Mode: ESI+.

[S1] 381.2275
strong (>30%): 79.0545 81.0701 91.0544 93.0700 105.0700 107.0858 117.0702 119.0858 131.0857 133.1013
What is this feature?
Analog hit: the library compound | CC1C2=CC(=O)OC2(O)CC2C1C(O)CC1C(C)(CO)CCCC21C | [M+H]+ | delta +30.0106 | +CH2O. Formula C21H32O6, [M+H]+. Treat the relationship as a lead only. Observed at 9.6 min.
Peak assignments: m/z 79.0545 C6H7+; m/z 81.0701 C6H9+; m/z 91.0544 C7H7+; m/z 93.0700 C7H9+; m/z 105.0700 C8H9+; m/z 107.0858 C8H11+; m/z 117.0702 C9H9+; m/z 119.0858 C9H11+; m/z 131.0857 C10H11+; m/z 133.1013 C10H13+

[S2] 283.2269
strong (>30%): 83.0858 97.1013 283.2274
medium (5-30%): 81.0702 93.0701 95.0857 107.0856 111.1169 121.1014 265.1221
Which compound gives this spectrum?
Ion formula C17H31O3+; adduct and structure open. Confidence 1.00. Observed at 9.8 min.
Peak assignments: m/z 81.0702 C6H9+; m/z 83.0858 C6H11+; m/z 93.0701 C7H9+ (C10H22O3 lost); m/z 95.0857 C7H11+ (C10H20O3 lost); m/z 97.1013 C7H13+ (C10H18O3 lost); m/z 107.0856 C8H11+ (C9H20O3 lost); m/z 111.1169 C8H15+ (C9H16O3 lost); m/z 121.1014 C9H13+ (C8H18O3 lost); m/z 283.2274 C17H31O3+ (precursor)

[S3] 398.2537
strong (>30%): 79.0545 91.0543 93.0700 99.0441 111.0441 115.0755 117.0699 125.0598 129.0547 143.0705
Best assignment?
Likely formula C21H32O6 ([M+NH4]+, ion C21H36NO6+). Confidence 0.86. Observed at 9.6 min.
Peak assignments: m/z 79.0545 C6H7+; m/z 91.0543 C7H7+; m/z 93.0700 C7H9+; m/z 99.0441 C5H7O2+; m/z 111.0441 C6H7O2+; m/z 115.0755 C6H11O2+; m/z 117.0699 C9H9+; m/z 125.0598 C7H9O2+; m/z 129.0547 C6H9O3+; m/z 143.0705 C7H11O3+

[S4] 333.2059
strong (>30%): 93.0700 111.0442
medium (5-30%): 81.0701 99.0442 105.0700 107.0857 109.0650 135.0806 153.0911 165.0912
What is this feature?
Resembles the [M+H]+ spectrum of 21-hydroxyprogesterone64-85-7 (CC12CCC(=O)C=C1CCC1C2CCC2(C)C(C(=O)CO)CCC12, m/z 331.2268); the precursor differs by +O -CH2. That gives C20H28O4 ([M+H]+). The link is tentative. Observed at 9.7 min.
Peak assignments: m/z 81.0701 C6H9+; m/z 93.0700 C7H9+; m/z 99.0442 C5H7O2+; m/z 105.0700 C8H9+; m/z 107.0857 C8H11+; m/z 109.0650 C7H9O+; m/z 111.0442 C6H7O2+; m/z 135.0806 C9H11O+ (C11H18O3 lost); m/z 165.0912 C10H13O2+ (C10H16O2 lost)

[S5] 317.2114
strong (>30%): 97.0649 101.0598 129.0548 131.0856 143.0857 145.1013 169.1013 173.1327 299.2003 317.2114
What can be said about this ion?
Ion formula C20H29O3+; adduct and structure open. Confidence 1.00. Observed at 9.7 min.
Peak assignments: m/z 97.0649 C6H9O+; m/z 101.0598 C5H9O2+; m/z 129.0548 C6H9O3+ (C14H20 lost); m/z 131.0856 C10H11+ (C10H18O3 lost); m/z 143.0857 C11H11+ (C9H18O3 lost); m/z 145.1013 C11H13+ (C9H16O3 lost); m/z 169.1013 C13H13+ (C7H16O3 lost); m/z 173.1327 C13H17+ (C7H12O3 lost); m/z 299.2003 C20H27O2+ (H2O lost); m/z 317.2114 C20H29O3+ (precursor)

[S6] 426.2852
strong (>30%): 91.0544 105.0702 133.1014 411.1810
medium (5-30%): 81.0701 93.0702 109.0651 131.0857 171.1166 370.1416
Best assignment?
Likely formula C23H36O6 ([M+NH4]+, ion C23H40NO6+). Confidence 0.98. Observed at 9.7 min.
Peak assignments: m/z 81.0701 C6H9+; m/z 91.0544 C7H7+; m/z 93.0702 C7H9+; m/z 105.0702 C8H9+; m/z 109.0651 C7H9O+; m/z 131.0857 C10H11+; m/z 133.1014 C10H13+; m/z 171.1166 C13H15+

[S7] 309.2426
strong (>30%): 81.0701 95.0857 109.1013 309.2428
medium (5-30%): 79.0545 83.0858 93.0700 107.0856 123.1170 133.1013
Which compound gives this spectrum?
Ion formula C19H33O3+; adduct and structure open. May be an in-source fragment. Confidence 1.00. Observed at 9.8 min.
Peak assignments: m/z 79.0545 C6H7+; m/z 81.0701 C6H9+; m/z 83.0858 C6H11+; m/z 93.0700 C7H9+; m/z 95.0857 C7H11+; m/z 107.0856 C8H11+; m/z 109.1013 C8H13+; m/z 123.1170 C9H15+ (C10H18O3 lost); m/z 133.1013 C10H13+ (C9H20O3 lost); m/z 309.2428 C19H33O3+ (precursor)

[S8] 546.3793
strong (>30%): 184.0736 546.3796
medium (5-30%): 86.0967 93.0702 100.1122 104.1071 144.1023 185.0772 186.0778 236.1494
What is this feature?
Lipid: LDGTS 22:6 (C32H51NO6, [M+H]+). The chain is known only by its carbons and double bonds. Observed at 9.7 min.
Peak assignments: m/z 93.0702 C7H9+; m/z 100.1122 C6H14N+; m/z 144.1023 C7H14NO2+; m/z 236.1494 C10H22NO5+; m/z 546.3796 C32H52NO6+ (precursor)

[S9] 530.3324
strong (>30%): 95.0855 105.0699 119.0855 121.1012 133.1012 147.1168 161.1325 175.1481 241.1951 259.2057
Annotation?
Likely formula C27H44O9 ([M+NH4]+, ion C27H48NO9+). Confidence 0.97. Observed at 9.6 min.
Peak assignments: m/z 95.0855 C7H11+; m/z 105.0699 C8H9+; m/z 119.0855 C9H11+; m/z 121.1012 C9H13+; m/z 133.1012 C10H13+; m/z 147.1168 C11H15+; m/z 161.1325 C12H17+; m/z 175.1481 C13H19+; m/z 241.1951 C18H25+; m/z 259.2057 C18H27O+

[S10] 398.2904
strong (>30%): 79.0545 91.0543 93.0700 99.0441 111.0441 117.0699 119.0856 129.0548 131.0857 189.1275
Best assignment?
Ion formula C22H40NO5+; adduct and structure open. Confidence 1.00. Observed at 9.7 min.
Peak assignments: m/z 79.0545 C6H7+; m/z 91.0543 C7H7+; m/z 93.0700 C7H9+; m/z 99.0441 C5H7O2+; m/z 111.0441 C6H7O2+; m/z 117.0699 C9H9+; m/z 119.0856 C9H11+; m/z 129.0548 C6H9O3+; m/z 131.0857 C10H11+; m/z 189.1275 C13H17O+

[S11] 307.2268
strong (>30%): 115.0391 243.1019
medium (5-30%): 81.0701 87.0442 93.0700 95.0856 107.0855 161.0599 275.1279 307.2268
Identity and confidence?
Ion formula C19H31O3+; adduct and structure open. Confidence 0.99. Observed at 9.6 min.
Peak assignments: m/z 81.0701 C6H9+; m/z 87.0442 C4H7O2+; m/z 93.0700 C7H9+; m/z 95.0856 C7H11+; m/z 107.0855 C8H11+; m/z 115.0391 C5H7O3+ (C14H24 lost); m/z 161.0599 C10H9O2+ (C9H22O lost); m/z 307.2268 C19H31O3+ (precursor)

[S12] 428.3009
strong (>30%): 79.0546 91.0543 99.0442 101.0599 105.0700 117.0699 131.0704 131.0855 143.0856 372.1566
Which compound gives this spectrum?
Likely formula C23H38O6 ([M+NH4]+, ion C23H42NO6+). Confidence 0.97. Observed at 9.6 min.
Peak assignments: m/z 79.0546 C6H7+; m/z 91.0543 C7H7+; m/z 99.0442 C5H7O2+; m/z 101.0599 C5H9O2+; m/z 105.0700 C8H9+; m/z 117.0699 C9H9+; m/z 131.0704 C6H11O3+; m/z 131.0855 C10H11+; m/z 143.0856 C11H11+

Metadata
Source given for the study: Ocean Environmental Samples
Acquired on: Q Exactive
Sample metadata: method: Q Exactive
Project: 220420 EcoHABMBARI0421 EnvMetabOrbi
